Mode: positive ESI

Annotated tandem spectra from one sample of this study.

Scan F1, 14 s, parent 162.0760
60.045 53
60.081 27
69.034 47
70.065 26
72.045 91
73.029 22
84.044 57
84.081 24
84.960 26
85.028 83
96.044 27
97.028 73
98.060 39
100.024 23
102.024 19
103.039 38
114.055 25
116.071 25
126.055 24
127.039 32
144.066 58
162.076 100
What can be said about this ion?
Ion formula C6H12NO4+; adduct and structure open. (p = 1.00).
Annotated peaks: 60.045 C2H6NO+ | 60.081 C3H10N+ | 69.034 C4H5O+ (loss of C2H7NO3) | 70.065 C4H8N+ (loss of C2H4O4) | 72.045 C3H6NO+ (loss of C3H6O3) | 73.029 C3H5O2+ (loss of C3H7NO2) | 84.044 C4H6NO+ (loss of C2H6O3) | 84.081 C5H10N+ (loss of CH2O4) | 85.028 C4H5O2+ (loss of C2H7NO2) | 96.044 C5H6NO+ (loss of CH6O3) | 97.028 C5H5O2+ (loss of CH7NO2) | 98.060 C5H8NO+ (loss of CH2O2 + H2O) | 103.039 C4H7O3+ (loss of C2H5NO) | 114.055 C5H8NO2+ (loss of CH4O2) | 116.071 C5H10NO2+ (loss of CH2O2) | 126.055 C6H8NO2+ (loss of 2 H2O) | 127.039 C6H7O3+ (loss of H2O + NH3) | 144.066 C6H10NO3+ (loss of H2O) | 162.076 C6H12NO4+ precursor

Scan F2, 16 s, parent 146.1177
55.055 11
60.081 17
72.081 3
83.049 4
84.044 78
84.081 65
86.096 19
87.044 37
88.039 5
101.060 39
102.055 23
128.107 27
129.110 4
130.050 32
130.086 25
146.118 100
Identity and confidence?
Ion formula C7H16NO2+; adduct and structure open. (p = 1.00).
Annotated peaks: 55.055 C4H7+ (loss of C3H9NO2) | 60.081 C3H10N+ (loss of C4H6O2) | 72.081 C4H10N+ (loss of C3H6O2) | 83.049 C5H7O+ (loss of C2H9NO) | 84.044 C4H6NO+ (loss of C3H10O) | 84.081 C5H10N+ (loss of C2H6O2) | 86.096 C5H12N+ (loss of C2H4O2) | 87.044 C4H7O2+ (loss of C3H9N) | 88.039 C3H6NO2+ (loss of C4H10) | 101.060 C5H9O2+ (loss of C2H7N) | 102.055 C4H8NO2+ (loss of C3H8) | 128.107 C7H14NO+ (loss of H2O) | 130.086 C6H12NO2+ (loss of CH4) | 146.118 C7H16NO2+ precursor

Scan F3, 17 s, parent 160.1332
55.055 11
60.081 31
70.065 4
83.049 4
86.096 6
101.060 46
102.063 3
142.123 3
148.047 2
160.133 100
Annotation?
Ion formula C8H18NO2+; adduct and structure open. (p = 1.00).
Annotated peaks: 55.055 C4H7+ | 60.081 C3H10N+ | 70.065 C4H8N+ (loss of C4H10O2) | 83.049 C5H7O+ (loss of C3H11NO) | 86.096 C5H12N+ (loss of C3H6O2) | 101.060 C5H9O2+ (loss of C3H9N) | 142.123 C8H16NO+ (loss of H2O) | 160.133 C8H18NO2+ precursor

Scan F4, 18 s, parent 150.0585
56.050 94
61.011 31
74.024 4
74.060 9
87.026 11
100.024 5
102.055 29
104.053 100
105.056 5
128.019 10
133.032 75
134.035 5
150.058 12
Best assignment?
[M+H]+, C5H11NO2S, CSCCC(N)C(=O)O, Methionine [level 2]. Class: Carboxylic acids and derivatives.
Annotated peaks: 56.050 C3H6N+ (loss of C2H6O2S) | 61.011 C2H5S+ (loss of C3H7NO2) | 74.024 C2H4NO2+ (loss of C3H8S) | 74.060 C3H8NO+ (loss of C2H4OS) | 87.026 C4H7S+ (loss of CH5NO2) | 102.055 C4H8NO2+ (loss of CH4S) | 104.053 C4H10NS+ (loss of CH2O2) | 133.032 C5H9O2S+ (loss of NH3) | 150.058 C5H12NO2S+ precursor

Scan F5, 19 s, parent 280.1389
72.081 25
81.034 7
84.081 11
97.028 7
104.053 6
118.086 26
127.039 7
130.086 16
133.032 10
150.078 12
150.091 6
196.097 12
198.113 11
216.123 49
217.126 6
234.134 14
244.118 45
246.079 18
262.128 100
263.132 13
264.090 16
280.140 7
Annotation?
Likely formula C11H21NO7 ([M+H]+, ion C11H22NO7+). Class: Carboxylic acids and derivatives. (p = 0.97).
Chance of each structure for C11H21NO7 [M+H]+: N-(1-Deoxy-1-fructosyl)valine, CC(C)C(NCC1(O)OC(CO)C(O)C1O)C(=O)O, p=0.15 | CC(C)C(NCC(=O)C(O)C(O)C(O)CO)C(=O)O, p=0.08 | N-(1-deoxy-fructopyranos-1-yl)-valine betaine, CC(C)C(NCC1(O)OCC(O)C(O)C1O)C(=O)O, p=0.07 | none of these, p=0.70
Annotated peaks: 72.081 C4H10N+ | 81.034 C5H5O+ | 84.081 C5H10N+ | 97.028 C5H5O2+ | 118.086 C5H12NO2+ | 127.039 C6H7O3+ | 130.086 C6H12NO2+ | 150.091 C9H12NO+ | 196.097 C10H14NO3+ (loss of CH8O4) | 198.113 C10H16NO3+ (loss of CH6O4) | 216.123 C10H18NO4+ (loss of CH2O2 + H2O) | 234.134 C10H20NO5+ (loss of CH2O2) | 244.118 C11H18NO5+ (loss of 2 H2O) | 262.128 C11H20NO6+ (loss of H2O) | 280.140 C11H22NO7+ precursor

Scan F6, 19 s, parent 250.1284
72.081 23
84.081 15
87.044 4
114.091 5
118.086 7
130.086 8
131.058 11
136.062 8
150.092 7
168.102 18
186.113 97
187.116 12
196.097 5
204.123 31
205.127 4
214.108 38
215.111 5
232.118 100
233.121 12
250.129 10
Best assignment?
Likely formula C10H19NO6 ([M+H]+, ion C10H20NO6+). Class: Carboxylic acids and derivatives. (p = 0.99).
Chance of each structure for C10H19NO6 [M+H]+: CC(C)C(NCC1(O)OCC(O)C1O)C(=O)O (in silico), p=0.14 | CC(C)C(NCC(=O)C(O)C(O)CO)C(=O)O, p=0.13 | O=C(O)CCCCNCC1(O)OCC(O)C1O, p=0.04 | none of these, p=0.69
Annotated peaks: 72.081 C4H10N+ | 84.081 C5H10N+ | 87.044 C4H7O2+ | 114.091 C6H12NO+ | 118.086 C5H12NO2+ | 130.086 C6H12NO2+ | 150.092 C9H12NO+ | 168.102 C9H14NO2+ (loss of CH6O4) | 186.113 C9H16NO3+ (loss of CH2O2 + H2O) | 196.097 C10H14NO3+ (loss of 3 H2O) | 204.123 C9H18NO4+ (loss of CH2O2) | 214.108 C10H16NO4+ (loss of 2 H2O) | 232.118 C10H18NO5+ (loss of H2O) | 250.129 C10H20NO6+ precursor

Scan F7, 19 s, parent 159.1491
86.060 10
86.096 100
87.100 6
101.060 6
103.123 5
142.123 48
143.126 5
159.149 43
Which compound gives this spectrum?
[M+H]+, C8H18N2O, CCC(=O)NCCCCCN, C3:0 Cadaverine [level 2].
Annotated peaks: 86.060 C4H8NO+ from *CNC(=O)CC | 86.096 C5H12N+ from *CCCCCN | 103.123 C5H15N2+ from *NCCCCCN | 142.123 C8H16NO+ (loss of NH3) | 159.149 C8H19N2O+ precursor

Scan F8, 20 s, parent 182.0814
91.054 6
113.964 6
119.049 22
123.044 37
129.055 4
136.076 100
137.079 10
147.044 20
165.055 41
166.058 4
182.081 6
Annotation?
Tyrosine, C9H11NO3, [M+H]+, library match (level 2). SMILES NC(Cc1ccc(O)cc1)C(=O)O. (Organic acids and derivatives > Carboxylic acids and derivatives).
Annotated peaks: 91.054 C7H7+ (loss of C2H5NO3) | 119.049 C8H7O+ (loss of CH5NO2) | 123.044 C7H7O2+ (loss of C2H5NO) | 136.076 C8H10NO+ (loss of CH2O2) | 147.044 C9H7O2+ (loss of H2O + NH3) | 165.055 C9H9O3+ (loss of NH3) | 182.081 C9H12NO3+ precursor

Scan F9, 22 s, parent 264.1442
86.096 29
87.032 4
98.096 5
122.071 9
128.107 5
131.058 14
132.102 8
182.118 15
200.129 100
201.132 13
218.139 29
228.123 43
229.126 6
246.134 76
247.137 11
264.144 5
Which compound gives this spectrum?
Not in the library, but it fragments like a known compound (CC(C)(C)C(N)C(=O)OCC(=O)C(O)C(O)C(O)CO) offset by -30.0106 = -CH2O. Formula C11H21NO6, [M+H]+. The formula is firmer than the structure.
Annotated peaks: 86.096 C5H12N+ | 98.096 C6H12N+ | 128.107 C7H14NO+ | 132.102 C6H14NO2+ | 182.118 C10H16NO2+ (loss of CH6O4) | 200.129 C10H18NO3+ (loss of CH2O2 + H2O) | 218.139 C10H20NO4+ (loss of CH2O2) | 228.123 C11H18NO4+ (loss of 2 H2O) | 246.134 C11H20NO5+ (loss of H2O) | 264.144 C11H22NO6+ precursor

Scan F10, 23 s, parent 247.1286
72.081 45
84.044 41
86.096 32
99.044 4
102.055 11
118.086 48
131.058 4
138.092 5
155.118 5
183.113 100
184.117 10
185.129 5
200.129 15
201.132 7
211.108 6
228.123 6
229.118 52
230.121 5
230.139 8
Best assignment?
Likely formula C10H18N2O5 ([M+H]+, ion C10H19N2O5+). Class: Carboxylic acids and derivatives. (p = 0.99).
Chance of each structure for C10H18N2O5 [M+H]+: H-glu-val-oh, CC(C)C(NC(=O)C(N)CCC(=O)O)C(=O)O, p=0.49 | gamma-glutamylvaline, CC(C)C(NC(=O)CCC(N)C(=O)O)C(=O)O, p=0.09 | none of these, p=0.42
Annotated peaks: 72.081 C4H10N+ | 84.044 C4H6NO+ | 86.096 C5H12N+ | 99.044 C5H7O2+ | 102.055 C4H8NO2+ | 118.086 C5H12NO2+ | 138.092 C8H12NO+ | 155.118 C8H15N2O+ (loss of C2H4O4) | 183.113 C9H15N2O2+ (loss of CH2O2 + H2O) | 185.129 C9H17N2O2+ (loss of CH2O3) | 211.108 C10H15N2O3+ (loss of 2 H2O) | 229.118 C10H17N2O4+ (loss of H2O)

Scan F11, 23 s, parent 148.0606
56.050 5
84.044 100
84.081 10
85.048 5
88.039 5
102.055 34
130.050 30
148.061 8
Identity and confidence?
Neutral formula C5H9NO4 ([M+H]+); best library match glutamic acid, SMILES NC(CCC(=O)O)C(=O)O. Compound class: Organic acids and derivatives / Carboxylic acids and derivatives.
Annotated peaks: 56.050 C3H6N+ (loss of C2H4O4) | 84.044 C4H6NO+ (loss of CH2O2 + H2O) | 102.055 C4H8NO2+ (loss of CH2O2) | 130.050 C5H8NO3+ (loss of H2O) | 148.061 C5H10NO4+ precursor

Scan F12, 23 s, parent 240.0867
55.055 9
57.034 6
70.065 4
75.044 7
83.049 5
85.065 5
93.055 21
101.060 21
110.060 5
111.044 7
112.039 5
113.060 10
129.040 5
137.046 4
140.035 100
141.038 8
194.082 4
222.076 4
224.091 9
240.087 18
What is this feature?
Likely formula C11H13NO5 ([M+H]+, ion C11H14NO5+). Class: Pyridines and derivatives. (p = 0.94).
Annotated peaks: 55.055 C4H7+ | 57.034 C3H5O+ | 70.065 C4H8N+ | 75.044 C3H7O2+ | 83.049 C5H7O+ | 85.065 C5H9O+ | 93.055 C3H9O3+ | 101.060 C5H9O2+ | 110.060 C6H8NO+ | 111.044 C6H7O2+ | 112.039 C5H6NO2+ | 113.060 C6H9O2+ | 140.035 C6H6NO3+ | 194.082 C10H12NO3+ (loss of CH2O2) | 222.076 C11H12NO4+ (loss of H2O) | 240.087 C11H14NO5+ precursor

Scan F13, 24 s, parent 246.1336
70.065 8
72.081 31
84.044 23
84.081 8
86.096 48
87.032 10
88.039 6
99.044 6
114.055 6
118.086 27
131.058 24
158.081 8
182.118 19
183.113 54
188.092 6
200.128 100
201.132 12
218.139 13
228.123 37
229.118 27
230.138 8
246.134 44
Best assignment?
Ion formula C11H20NO5+; adduct and structure open. Class: Carboxylic acids and derivatives. (p = 0.95).
Annotated peaks: 70.065 C4H8N+ | 72.081 C4H10N+ | 84.044 C4H6NO+ | 84.081 C5H10N+ | 86.096 C5H12N+ | 88.039 C3H6NO2+ | 99.044 C5H7O2+ | 114.055 C5H8NO2+ | 118.086 C5H12NO2+ | 158.081 C7H12NO3+ (loss of C4H8O2) | 182.118 C10H16NO2+ (loss of CH2O2 + H2O) | 188.092 C8H14NO4+ (loss of C3H6O) | 200.128 C10H18NO3+ (loss of CH2O2) | 218.139 C10H20NO4+ (loss of CO) | 228.123 C11H18NO4+ (loss of H2O) | 246.134 C11H20NO5+ precursor

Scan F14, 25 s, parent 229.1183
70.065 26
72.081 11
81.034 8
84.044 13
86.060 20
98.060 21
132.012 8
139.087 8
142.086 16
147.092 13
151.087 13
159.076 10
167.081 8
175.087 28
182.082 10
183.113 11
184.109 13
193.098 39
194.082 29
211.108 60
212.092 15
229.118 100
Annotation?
Ion formula C10H17N2O4+; adduct and structure open. (p = 0.97).
Annotated peaks: 70.065 C4H8N+ | 72.081 C4H10N+ | 81.034 C5H5O+ | 84.044 C4H6NO+ | 86.060 C4H8NO+ | 98.060 C5H8NO+ | 139.087 C7H11N2O+ (loss of C3H6O3) | 142.086 C7H12NO2+ (loss of C3H5NO2) | 147.092 C9H11N2+ (loss of CH6O4) | 151.087 C8H11N2O+ (loss of C2H6O3) | 159.076 C6H11N2O3+ (loss of C4H6O) | 167.081 C8H11N2O2+ (loss of C2H6O2) | 175.087 C10H11N2O+ (loss of 3 H2O) | 182.082 C9H12NO3+ (loss of CH5NO) | 183.113 C9H15N2O2+ (loss of CH2O2) | 193.098 C10H13N2O2+ (loss of 2 H2O) | 194.082 C10H12NO3+ (loss of H2O + NH3) | 211.108 C10H15N2O3+ (loss of H2O) | 212.092 C10H14NO4+ (loss of NH3) | 229.118 C10H17N2O4+ precursor

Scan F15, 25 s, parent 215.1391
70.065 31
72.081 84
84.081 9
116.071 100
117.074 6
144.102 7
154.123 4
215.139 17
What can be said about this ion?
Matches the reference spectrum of Valylproline. Formula C10H18N2O3, ion [M+H]+, structure CC(C)C(N)C(=O)N1CCCC1C(=O)O. Compound class: Carboxylic acids and derivatives.
Annotated peaks: 70.065 C4H8N+ pyrrolinium (proline/pyrrolidine immonium) | 72.081 C4H10N+ valine immonium | 84.081 C5H10N+ | 116.071 C5H10NO2+ from *N1CCCC1C(=O)O | 215.139 C10H19N2O3+ precursor

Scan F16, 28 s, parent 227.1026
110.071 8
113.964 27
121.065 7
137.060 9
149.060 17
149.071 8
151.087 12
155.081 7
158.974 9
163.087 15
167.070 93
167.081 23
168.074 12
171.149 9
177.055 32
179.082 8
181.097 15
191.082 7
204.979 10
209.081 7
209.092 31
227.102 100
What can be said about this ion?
Likely formula C10H14N2O4 ([M+H]+, ion C10H15N2O4+). (p = 0.84).
Annotated peaks: 121.065 C8H9O+ | 137.060 C8H9O2+ (loss of C2H6N2O2) | 149.060 C9H9O2+ (loss of CH6N2O2) | 149.071 C8H9N2O+ (loss of C2H6O3) | 151.087 C8H11N2O+ (loss of C2H4O3) | 155.081 C7H11N2O2+ (loss of C3H4O2) | 163.087 C9H11N2O+ (loss of CH2O2 + H2O) | 167.070 C9H11O3+ (loss of CH4N2O) | 167.081 C8H11N2O2+ (loss of C2H4O2) | 179.082 C9H11N2O2+ (loss of CH4O2) | 181.097 C9H13N2O2+ (loss of CH2O2) | 191.082 C10H11N2O2+ (loss of 2 H2O) | 209.092 C10H13N2O3+ (loss of H2O) | 227.102 C10H15N2O4+ precursor

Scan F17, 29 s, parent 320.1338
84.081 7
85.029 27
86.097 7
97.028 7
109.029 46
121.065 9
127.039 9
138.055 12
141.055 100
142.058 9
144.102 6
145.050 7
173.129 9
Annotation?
Ion formula C13H22NO8+; adduct and structure open. Class: Organooxygen compounds. (p = 1.00).
Annotated peaks: 85.029 C4H5O2+ | 97.028 C5H5O2+ | 109.029 C6H5O2+ | 121.065 C8H9O+ | 127.039 C6H7O3+ | 141.055 C7H9O3+ | 145.050 C6H9O4+

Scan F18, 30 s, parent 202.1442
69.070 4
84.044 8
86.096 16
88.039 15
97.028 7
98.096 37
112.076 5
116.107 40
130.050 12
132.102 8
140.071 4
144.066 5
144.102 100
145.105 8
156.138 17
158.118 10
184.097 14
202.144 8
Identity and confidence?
Likely formula C10H19NO3 ([M+H]+, ion C10H20NO3+). Class: Carboxylic acids and derivatives. (p = 0.98).
Chance of each structure for C10H19NO3 [M+H]+: CCC(C)C(NCCC(C)=O)C(=O)O (in silico), p=0.05 | CC(=O)CC(C)NC(C(=O)O)C(C)C, p=0.05 | CC(=O)CCNC(CC(C)C)C(=O)O (in silico), p=0.04 | none of these, p=0.86
Annotated peaks: 69.070 C5H9+ | 84.044 C4H6NO+ | 86.096 C5H12N+ | 88.039 C3H6NO2+ | 97.028 C5H5O2+ | 98.096 C6H12N+ | 112.076 C6H10NO+ (loss of C4H10O2) | 116.107 C6H14NO+ (loss of C4H6O2) | 130.050 C5H8NO3+ (loss of C5H12) | 132.102 C6H14NO2+ (loss of C4H6O) | 140.071 C7H10NO2+ (loss of C3H10O) | 144.066 C6H10NO3+ (loss of C4H10) | 144.102 C7H14NO2+ (loss of C3H6O) | 156.138 C9H18NO+ (loss of CH2O2) | 158.118 C8H16NO2+ (loss of C2H4O) | 202.144 C10H20NO3+ precursor

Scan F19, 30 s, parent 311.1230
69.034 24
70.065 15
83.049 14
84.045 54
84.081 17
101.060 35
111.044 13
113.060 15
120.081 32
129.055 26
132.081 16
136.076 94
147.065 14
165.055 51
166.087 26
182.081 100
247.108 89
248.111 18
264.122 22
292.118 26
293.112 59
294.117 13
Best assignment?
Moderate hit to alpha-Glutamyl-Tyrosine, NC(CCC(=O)O)C(=O)NC(Cc1ccc(O)cc1)C(=O)O; C14H18N2O6 as [M+H]+. The formula is firmer than the structure. Belongs to Organic acids and derivatives > Carboxylic acids and derivatives.
Annotated peaks: 84.045 C4H6NO+ | 84.081 C5H10N+ | 120.081 C8H10N+ | 136.076 C8H10NO+ | 165.055 C9H9O3+ | 166.087 C9H12NO2+ | 182.081 C9H12NO3+ | 247.108 C13H15N2O3+ (loss of CH2O2 + H2O)

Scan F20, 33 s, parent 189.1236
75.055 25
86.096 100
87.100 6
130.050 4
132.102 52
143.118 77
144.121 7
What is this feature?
Likely formula C8H16N2O3 ([M+H]+, ion C8H17N2O3+). Class: Carboxylic acids and derivatives. (p = 0.96).
Chance of each structure for C8H16N2O3 [M+H]+: Gly-Ile, CCC(C)C(NC(=O)CN)C(=O)O, p=0.15 | Gly-Leu, CC(C)CC(NC(=O)CN)C(=O)O, p=0.12 | none of these, p=0.73
Annotated peaks: 75.055 C2H7N2O+ | 86.096 C5H12N+ | 130.050 C5H8NO3+ (loss of C3H9N) | 132.102 C6H14NO2+ (loss of C2H3NO) | 143.118 C7H15N2O+ (loss of CH2O2)
